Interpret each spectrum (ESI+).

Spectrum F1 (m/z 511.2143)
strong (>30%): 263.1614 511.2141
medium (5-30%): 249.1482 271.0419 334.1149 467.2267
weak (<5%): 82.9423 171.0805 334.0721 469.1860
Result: C23H36NaO11+; most likely C23H36O11 as [M+Na]+. No structure assigned. Estimated probability 0.96. RT = 6.4 min.
Peak formulas, by exact mass: 249.1482: C15H21O3+; 263.1614: C14H24NaO3+; 271.0419: C9H12NaO8+; 467.2267: C22H36NaO9+ (loss of CO2); 511.2141: C23H36NaO11+ precursor

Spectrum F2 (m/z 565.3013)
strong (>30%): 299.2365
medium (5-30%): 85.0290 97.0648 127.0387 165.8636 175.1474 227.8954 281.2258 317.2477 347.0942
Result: C30H45O10+; most likely C30H44O10 as [M+H]+. No structure assigned. Class: Steroids and steroid derivatives. Estimated probability 0.91. RT = 6.4 min.
Peak formulas, by exact mass: 85.0290: C4H5O2+; 97.0648: C6H9O+; 127.0387: C6H7O3+; 175.1474: C13H19+; 281.2258: C21H29+; 299.2365: C21H31O+; 317.2477: C21H33O2+

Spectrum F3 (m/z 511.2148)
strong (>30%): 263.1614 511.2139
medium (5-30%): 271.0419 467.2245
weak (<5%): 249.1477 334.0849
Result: C23H36NaO11+; most likely C23H36O11 as [M+Na]+. No structure assigned. Estimated probability 0.97. RT = 6.4 min.
Peak formulas, by exact mass: 249.1477: C15H21O3+; 263.1614: C14H24NaO3+; 271.0419: C9H12NaO8+; 467.2245: C22H36NaO9+ (loss of CO2); 511.2139: C23H36NaO11+ precursor

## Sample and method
Organism: Tilia americana
Instrument: Orbitrap Fusion
Sample: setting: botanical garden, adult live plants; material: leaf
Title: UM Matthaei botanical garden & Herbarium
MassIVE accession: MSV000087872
